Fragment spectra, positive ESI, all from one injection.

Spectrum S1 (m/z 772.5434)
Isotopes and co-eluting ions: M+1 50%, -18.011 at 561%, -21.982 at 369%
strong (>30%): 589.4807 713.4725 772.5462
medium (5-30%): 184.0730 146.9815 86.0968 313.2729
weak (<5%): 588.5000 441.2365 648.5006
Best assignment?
Composition C40H80NNaO9P+; not identified further. This ion alone may not settle the call. RT 7.7 min. Collision energy 25.

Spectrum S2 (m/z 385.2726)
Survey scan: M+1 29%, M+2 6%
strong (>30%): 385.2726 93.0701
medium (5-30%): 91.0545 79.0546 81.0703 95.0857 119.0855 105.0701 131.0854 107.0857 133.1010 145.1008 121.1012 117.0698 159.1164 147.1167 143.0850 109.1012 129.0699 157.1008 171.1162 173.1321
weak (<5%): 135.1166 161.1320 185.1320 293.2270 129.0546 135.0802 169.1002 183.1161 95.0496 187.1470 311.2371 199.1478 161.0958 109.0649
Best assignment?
Fragments: 119.0855 C9H11+, 95.0857 C7H11+, 93.0701 C7H9+, 91.0545 C7H7+, 81.0703 C6H9+, 79.0546 C6H7+. Composition C25H37O3+; not identified further. RT 7.7 min. Collision energy 25.

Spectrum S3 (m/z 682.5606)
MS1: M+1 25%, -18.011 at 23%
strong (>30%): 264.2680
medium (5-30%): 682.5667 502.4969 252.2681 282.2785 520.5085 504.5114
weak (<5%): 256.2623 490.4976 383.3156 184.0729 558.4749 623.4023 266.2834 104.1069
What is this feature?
Fragment formulas: 502.4969 C34H64NO+, 282.2785 C18H36NO+, 264.2680 C18H34N+, 252.2681 C17H34N+. Likely formula C40H77NO8 ([M+H-H2O]+, ion C40H76NO7+). Class: Sphingolipids. RT 7.7 min. Collision energy 25.

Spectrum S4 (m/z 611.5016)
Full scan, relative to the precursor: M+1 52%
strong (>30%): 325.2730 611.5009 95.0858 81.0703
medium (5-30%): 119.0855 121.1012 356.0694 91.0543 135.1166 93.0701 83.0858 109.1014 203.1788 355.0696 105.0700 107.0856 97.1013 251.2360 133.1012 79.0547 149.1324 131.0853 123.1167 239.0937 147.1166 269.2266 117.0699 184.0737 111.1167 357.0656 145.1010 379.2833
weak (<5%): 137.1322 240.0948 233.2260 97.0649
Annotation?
Assigned ions: 325.2730 C20H37O3+, 121.1012 C9H13+, 119.0855 C9H11+, 95.0858 C7H11+, 91.0543 C7H7+, 81.0703 C6H9+. Best ion formula, uncertain: C40H67O4+. RT 7.7 min. Collision energy 25.

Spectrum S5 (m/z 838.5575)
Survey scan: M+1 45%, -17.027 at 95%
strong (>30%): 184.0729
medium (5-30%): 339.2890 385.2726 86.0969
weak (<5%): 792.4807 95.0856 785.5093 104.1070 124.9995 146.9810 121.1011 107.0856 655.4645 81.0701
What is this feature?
Peaks explained: 385.2726 C18H42O6P+, 339.2890 C21H39O3+, 184.0729 C5H15NO4P+. Composition C46H81NO10P+; not identified further. Class: Glycerophospholipids. RT 7.7 min. Collision energy 25.

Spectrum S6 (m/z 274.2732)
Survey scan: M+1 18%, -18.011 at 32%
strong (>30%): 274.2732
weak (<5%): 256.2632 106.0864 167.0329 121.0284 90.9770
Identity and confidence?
Composition C16H36NO2+; not identified further. RT 7.7 min. Collision energy 25.
Candidates, with the chance of each: Palmitic acid, CCCCCCCCCCCCCCCC(=O)O as [M+NH4]+: 30%; Lauryldiethanolamine, CCCCCCCCCCCCN(CCO)CCO as [M+H]+: 6%; other: 64%

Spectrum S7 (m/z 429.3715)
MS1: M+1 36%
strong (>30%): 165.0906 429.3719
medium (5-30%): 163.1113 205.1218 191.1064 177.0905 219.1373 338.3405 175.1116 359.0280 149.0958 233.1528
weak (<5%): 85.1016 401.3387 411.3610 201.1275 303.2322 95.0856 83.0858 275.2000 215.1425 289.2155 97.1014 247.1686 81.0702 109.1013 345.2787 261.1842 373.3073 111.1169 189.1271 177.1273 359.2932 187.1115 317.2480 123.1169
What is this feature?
Assigned ions: 205.1218 C13H17O2+, 191.1064 C12H15O2+, 165.0906 C10H13O2+, 163.1113 C11H15O+. Composition C29H49O2+; not identified further. Class: Prenol lipids. RT 7.7 min. Collision energy 25.

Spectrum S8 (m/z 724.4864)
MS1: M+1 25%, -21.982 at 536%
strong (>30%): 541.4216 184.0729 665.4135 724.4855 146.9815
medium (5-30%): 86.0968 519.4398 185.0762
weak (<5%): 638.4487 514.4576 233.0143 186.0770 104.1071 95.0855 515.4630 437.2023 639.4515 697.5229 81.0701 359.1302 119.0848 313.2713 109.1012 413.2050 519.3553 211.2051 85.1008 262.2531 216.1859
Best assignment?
Peaks explained: 665.4135 C35H63NaO8P+, 146.9815 C2H5NaO4P+, 86.0968 C5H12N+. Lipid PC 30:2 (C38H72NO8P, [M+Na]+); chains and positions are not fixed. RT 7.8 min. Collision energy 25.

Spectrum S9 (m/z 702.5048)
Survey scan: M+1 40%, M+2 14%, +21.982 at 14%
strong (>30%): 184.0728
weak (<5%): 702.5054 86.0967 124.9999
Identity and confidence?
Likely formula C38H72NO8P ([M+H]+, ion C38H73NO8P+). RT 7.8 min. Collision energy 25.

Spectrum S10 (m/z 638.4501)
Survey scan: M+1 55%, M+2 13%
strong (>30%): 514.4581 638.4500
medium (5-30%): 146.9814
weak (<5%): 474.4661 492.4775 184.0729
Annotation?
Composition C34H66NNaO6P+; not identified further. This ion alone may not settle the call. RT 7.8 min. Collision energy 25.

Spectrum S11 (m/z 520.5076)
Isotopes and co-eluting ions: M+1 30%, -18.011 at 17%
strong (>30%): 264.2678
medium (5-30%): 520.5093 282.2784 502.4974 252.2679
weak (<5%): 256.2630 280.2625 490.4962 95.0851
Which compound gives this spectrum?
Fragments: 502.4974 C34H64NO+, 282.2784 C18H36NO+, 264.2678 C18H34N+, 252.2679 C17H34N+. Composition C34H66NO2+; not identified further. Class: Sphingolipids. RT 7.8 min. Collision energy 25.

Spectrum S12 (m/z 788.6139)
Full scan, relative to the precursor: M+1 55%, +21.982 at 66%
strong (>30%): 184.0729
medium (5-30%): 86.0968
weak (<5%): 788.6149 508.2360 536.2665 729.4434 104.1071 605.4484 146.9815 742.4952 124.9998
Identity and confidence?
Fragment formulas: 184.0729 C5H15NO4P+, 86.0968 C5H12N+. Fragments are those of a phosphatidylcholine. Mass fits PC 36:1, C44H86NO8P, as [M+H]+. RT 7.8 min. Collision energy 25.

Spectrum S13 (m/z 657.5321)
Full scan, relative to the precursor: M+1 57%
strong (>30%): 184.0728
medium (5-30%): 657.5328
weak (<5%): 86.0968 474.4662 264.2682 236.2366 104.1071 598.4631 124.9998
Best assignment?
Assigned ions: 474.4662 C32H60NO+, 184.0728 C5H15NO4P+, 86.0968 C5H12N+. Likely formula C37H75N2O6P ([M+H-H2O]+, ion C37H74N2O5P+). Class: Sphingolipids. RT 7.8 min. Collision energy 25.

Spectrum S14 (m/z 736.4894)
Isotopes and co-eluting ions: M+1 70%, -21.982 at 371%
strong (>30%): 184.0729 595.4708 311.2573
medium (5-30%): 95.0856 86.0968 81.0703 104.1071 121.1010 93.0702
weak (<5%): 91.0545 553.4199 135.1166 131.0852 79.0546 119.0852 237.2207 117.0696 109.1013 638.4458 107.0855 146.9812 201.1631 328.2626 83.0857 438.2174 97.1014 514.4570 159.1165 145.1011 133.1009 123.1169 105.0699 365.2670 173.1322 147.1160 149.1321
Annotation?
Peaks explained: 311.2573 C19H35O3+, 184.0729 C5H15NO4P+, 95.0856 C7H11+. Composition C41H71NO8P+; not identified further. Class: Glycerophospholipids. RT 7.8 min. Collision energy 25.

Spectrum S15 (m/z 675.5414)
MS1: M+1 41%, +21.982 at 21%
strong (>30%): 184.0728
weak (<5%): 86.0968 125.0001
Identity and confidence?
Likely formula C37H75N2O6P ([M+H]+, ion C37H76N2O6P+). RT 7.8 min. Collision energy 25.

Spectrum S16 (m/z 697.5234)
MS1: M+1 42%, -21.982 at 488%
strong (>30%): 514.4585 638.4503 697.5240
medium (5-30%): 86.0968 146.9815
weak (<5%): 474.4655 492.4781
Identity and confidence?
Peaks explained: 514.4585 C32H61NNaO2+, 146.9815 C2H5NaO4P+, 86.0968 C5H12N+. Lipid SM 32:1;O2 (C37H75N2O6P, [M+Na]+); chains and positions are not fixed. RT 7.8 min. Collision energy 25.

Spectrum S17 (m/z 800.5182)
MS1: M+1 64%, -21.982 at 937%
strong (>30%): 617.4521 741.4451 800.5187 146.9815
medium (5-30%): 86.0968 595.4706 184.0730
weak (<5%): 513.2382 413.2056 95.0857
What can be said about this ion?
Fragment formulas: 741.4451 C41H67NaO8P+, 617.4521 C32H67NaO7P+, 146.9815 C2H5NaO4P+. Likely formula C44H76NO8P ([M+Na]+, ion C44H76NNaO8P+). Class: Glycerophospholipids. RT 7.8 min. Collision energy 25.

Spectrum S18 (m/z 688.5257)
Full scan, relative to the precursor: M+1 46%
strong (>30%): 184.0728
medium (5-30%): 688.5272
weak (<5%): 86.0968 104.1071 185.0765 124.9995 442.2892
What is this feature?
Lipid: PC O-30:2 (C38H74NO7P, [M+H]+). RT 7.8 min. Collision energy 25.

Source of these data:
Source: Homo sapiens
MS platform: ABI Sciex 6600 TripleTOF
Strain: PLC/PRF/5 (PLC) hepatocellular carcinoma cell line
Genotype: circLARP2 knockout
Material: Cultured cells
Sample: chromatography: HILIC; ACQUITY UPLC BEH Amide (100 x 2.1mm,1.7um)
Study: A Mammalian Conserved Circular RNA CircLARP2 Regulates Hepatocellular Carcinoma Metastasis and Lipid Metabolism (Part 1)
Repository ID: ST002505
